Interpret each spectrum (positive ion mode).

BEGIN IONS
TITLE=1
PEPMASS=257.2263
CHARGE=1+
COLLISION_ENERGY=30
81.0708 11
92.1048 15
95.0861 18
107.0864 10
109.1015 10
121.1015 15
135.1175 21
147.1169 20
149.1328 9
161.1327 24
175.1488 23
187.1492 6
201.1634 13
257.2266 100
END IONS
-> The ion is C19H29+. Elutes at 3.7 min.
Possible structures (probability): Androstane-3,17-diol, CC12CCC3C(CCC4CC(O)CCC43C)C1CCC2O as [M+H-2H2O]+: 16% | CC12CCCC1C1CC=C3CC(O)CCC3(C)C1CC2 as [M+H-H2O]+: 9% | CC12CCCC=C1CCC1C2CCC2(C)C(O)CCC12 as [M+H-H2O]+: 9% | something else: 66%
Fragment ions: m/z 257.2266 C19H29+ (precursor) | m/z 187.1492 C14H19+ | m/z 175.1488 C13H19+ | m/z 161.1327 C12H17+ | m/z 149.1328 C11H17+ | m/z 147.1169 C11H15+ | m/z 135.1175 C10H15+ | m/z 121.1015 C9H13+ | m/z 109.1015 C8H13+ | m/z 107.0864 C8H11+ | m/z 95.0861 C7H11+ | m/z 81.0708 C6H9+

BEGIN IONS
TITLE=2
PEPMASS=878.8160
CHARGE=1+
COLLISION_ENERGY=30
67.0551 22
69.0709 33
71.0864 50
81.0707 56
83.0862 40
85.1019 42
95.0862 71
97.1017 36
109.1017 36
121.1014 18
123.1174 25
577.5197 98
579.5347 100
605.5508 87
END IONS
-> Lipid: TG 52:1 (C55H104O6, [M+NH4]+). Elutes at 3.7 min.
Fragment ions: m/z 123.1174 C9H15+ | m/z 121.1014 C9H13+ | m/z 109.1017 C8H13+ | m/z 97.1017 C7H13+ | m/z 95.0862 C7H11+ | m/z 85.1019 C6H13+ | m/z 83.0862 C6H11+ | m/z 81.0707 C6H9+ | m/z 71.0864 C5H11+ | m/z 69.0709 C5H9+ | m/z 67.0551 C5H7+

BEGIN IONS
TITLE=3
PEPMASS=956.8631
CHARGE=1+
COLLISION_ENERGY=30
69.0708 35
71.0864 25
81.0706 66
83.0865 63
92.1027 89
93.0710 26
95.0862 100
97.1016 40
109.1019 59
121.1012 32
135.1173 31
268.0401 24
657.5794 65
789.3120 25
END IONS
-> Best ion formula, uncertain: C61H114NO6+. Elutes at 3.7 min.
Fragment ions: m/z 135.1173 C10H15+ | m/z 121.1012 C9H13+ | m/z 109.1019 C8H13+ | m/z 97.1016 C7H13+ | m/z 95.0862 C7H11+ | m/z 93.0710 C7H9+ | m/z 83.0865 C6H11+ | m/z 81.0706 C6H9+ | m/z 71.0864 C5H11+ | m/z 69.0708 C5H9+

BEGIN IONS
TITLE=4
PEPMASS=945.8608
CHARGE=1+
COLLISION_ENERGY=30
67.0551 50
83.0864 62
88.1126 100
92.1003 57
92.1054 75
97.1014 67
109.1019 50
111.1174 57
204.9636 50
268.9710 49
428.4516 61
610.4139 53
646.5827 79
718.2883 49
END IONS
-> The ion is C59H113N2O6+. Another ion of the same compound would help confirm this. Elutes at 3.7 min.
Fragment ions: m/z 646.5827 C41H76NO4+ | m/z 111.1174 C8H15+ | m/z 109.1019 C8H13+ | m/z 97.1014 C7H13+ | m/z 88.1126 C5H14N+ | m/z 83.0864 C6H11+ | m/z 67.0551 C5H7+

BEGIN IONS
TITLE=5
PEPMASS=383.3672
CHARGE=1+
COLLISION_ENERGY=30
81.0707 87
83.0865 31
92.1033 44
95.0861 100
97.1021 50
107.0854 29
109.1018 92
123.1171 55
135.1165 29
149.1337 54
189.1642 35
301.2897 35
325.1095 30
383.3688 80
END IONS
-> Best ion formula, uncertain: C28H47+. Elutes at 3.7 min.
Fragment ions: m/z 383.3688 C28H47+ (precursor) | m/z 301.2897 C22H37+ | m/z 189.1642 C14H21+ | m/z 149.1337 C11H17+ | m/z 123.1171 C9H15+ | m/z 109.1018 C8H13+ | m/z 107.0854 C8H11+ | m/z 97.1021 C7H13+ | m/z 95.0861 C7H11+ | m/z 83.0865 C6H11+ | m/z 81.0707 C6H9+

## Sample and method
Organism: Homo sapiens
Mass spectrometer: Thermo Q Exactive Orbitrap
Method: positive ion mode, C18 reversed phase
Material: melanoma cells
Strain: A375
Extract: methanol
This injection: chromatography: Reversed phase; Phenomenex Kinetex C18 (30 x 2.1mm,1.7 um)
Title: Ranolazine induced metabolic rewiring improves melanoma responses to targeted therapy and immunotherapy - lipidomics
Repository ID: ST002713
